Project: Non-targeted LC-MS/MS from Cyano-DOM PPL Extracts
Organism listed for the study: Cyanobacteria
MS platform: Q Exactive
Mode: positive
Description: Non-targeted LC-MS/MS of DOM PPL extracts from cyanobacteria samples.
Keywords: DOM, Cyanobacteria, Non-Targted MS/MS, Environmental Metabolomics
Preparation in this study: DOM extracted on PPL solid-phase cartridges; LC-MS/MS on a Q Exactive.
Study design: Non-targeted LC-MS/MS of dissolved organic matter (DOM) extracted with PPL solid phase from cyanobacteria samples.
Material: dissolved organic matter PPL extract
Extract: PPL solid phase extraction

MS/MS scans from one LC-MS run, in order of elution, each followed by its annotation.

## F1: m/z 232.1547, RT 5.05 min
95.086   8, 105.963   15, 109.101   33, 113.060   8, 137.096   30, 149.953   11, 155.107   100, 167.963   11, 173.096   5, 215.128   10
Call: Ion C11H22NO4+, likely [M+NH4]+ of C11H18O4; structure open.
Fragment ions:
  215.128: C11H19O4+ loss of NH3
  155.107: C9H15O2+ loss of C2H7NO2
  137.096: C9H13O+ loss of C2H9NO3
  113.060: C6H9O2+ loss of C5H13NO2
  109.101: C8H13+ loss of C3H9NO4
  95.086: C7H11+ loss of C4H11NO4
Ranked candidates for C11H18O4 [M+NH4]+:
  0.06 COC(=O)C1(C)CC(CC(C)C)C(=O)O1 (in silico)
  0.04 COC(=O)C1(CC(C)C)OC12CCOC2
  0.90 not listed

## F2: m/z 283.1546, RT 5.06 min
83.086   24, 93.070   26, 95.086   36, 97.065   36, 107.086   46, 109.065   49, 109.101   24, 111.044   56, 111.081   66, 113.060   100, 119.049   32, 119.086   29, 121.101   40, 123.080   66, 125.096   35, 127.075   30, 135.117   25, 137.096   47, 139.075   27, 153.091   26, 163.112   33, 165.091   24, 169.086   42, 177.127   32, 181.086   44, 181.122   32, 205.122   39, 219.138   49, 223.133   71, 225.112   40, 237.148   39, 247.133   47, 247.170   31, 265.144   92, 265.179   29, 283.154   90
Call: Ion formula C15H23O5+; adduct and structure open.
Fragment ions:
  283.154: C15H23O5+ (precursor)
  265.144: C15H21O4+ loss of H2O
  247.133: C15H19O3+ loss of 2 H2O
  237.148: C14H21O3+ loss of CH2O2
  225.112: C12H17O4+ loss of C3H6O
  223.133: C13H19O3+ loss of C2H4O2
  219.138: C14H19O2+ loss of CH2O2 + H2O
  205.122: C13H17O2+ loss of C2H6O3
  181.122: C11H17O2+ loss of C4H6O3
  181.086: C10H13O3+ loss of C5H10O2
  177.127: C12H17O+ loss of C3H6O4
  169.086: C9H13O3+ loss of C6H10O2
  165.091: C10H13O2+ loss of C5H10O3
  163.112: C11H15O+ loss of C4H8O4
  153.091: C9H13O2+ loss of C6H10O3
  139.075: C8H11O2+ loss of C7H12O3
  137.096: C9H13O+ loss of C6H10O4
  135.117: C10H15+ loss of C5H8O5
  127.075: C7H11O2+ loss of C8H12O3
  125.096: C8H13O+ loss of C7H10O4
  123.080: C8H11O+ loss of C7H12O4
  121.101: C9H13+ loss of C6H10O5
  119.086: C9H11+ loss of C6H12O5
  119.049: C8H7O+ loss of C7H16O4
  113.060: C6H9O2+ loss of C9H14O3
  111.081: C7H11O+ loss of C8H12O4
  111.044: C6H7O2+ loss of C9H16O3
  109.101: C8H13+ loss of C7H10O5
  109.065: C7H9O+ loss of C8H14O4
  107.086: C8H11+ loss of C7H12O5
  97.065: C6H9O+ loss of C9H14O4
  95.086: C7H11+ loss of C8H12O5
  93.070: C7H9+ loss of C8H14O5
  83.086: C6H11+

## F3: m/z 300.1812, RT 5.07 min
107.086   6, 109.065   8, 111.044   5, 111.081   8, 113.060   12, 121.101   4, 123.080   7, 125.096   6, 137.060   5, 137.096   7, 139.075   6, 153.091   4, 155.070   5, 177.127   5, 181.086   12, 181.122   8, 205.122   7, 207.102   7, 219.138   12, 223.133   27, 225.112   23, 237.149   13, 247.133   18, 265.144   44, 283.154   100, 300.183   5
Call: Ion C15H26NO5+, likely [M+NH4]+ of C15H22O5; structure open.
Fragment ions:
  300.183: C15H26NO5+ (precursor)
  283.154: C15H23O5+ loss of NH3
  265.144: C15H21O4+ loss of H2O + NH3
  247.133: C15H19O3+ loss of 2 H2O + NH3
  237.149: C14H21O3+ loss of CH5NO2
  225.112: C12H17O4+ loss of C3H9NO
  223.133: C13H19O3+ loss of C2H7NO2
  219.138: C14H19O2+ loss of CH7NO3
  207.102: C12H15O3+ loss of C3H11NO2
  205.122: C13H17O2+ loss of C2H9NO3
  181.122: C11H17O2+ loss of C4H9NO3
  181.086: C10H13O3+ loss of C5H13NO2
  177.127: C12H17O+ loss of C3H9NO4
  155.070: C8H11O3+ loss of C7H15NO2
  153.091: C9H13O2+ loss of C6H13NO3
  139.075: C8H11O2+ loss of C7H15NO3
  137.096: C9H13O+ loss of C6H13NO4
  137.060: C8H9O2+ loss of C7H17NO3
  125.096: C8H13O+ loss of C7H13NO4
  123.080: C8H11O+ loss of C7H15NO4
  121.101: C9H13+ loss of C6H13NO5
  113.060: C6H9O2+ loss of C9H17NO3
  111.081: C7H11O+ loss of C8H15NO4
  111.044: C6H7O2+ loss of C9H19NO3
  109.065: C7H9O+ loss of C8H17NO4
  107.086: C8H11+ loss of C7H15NO5
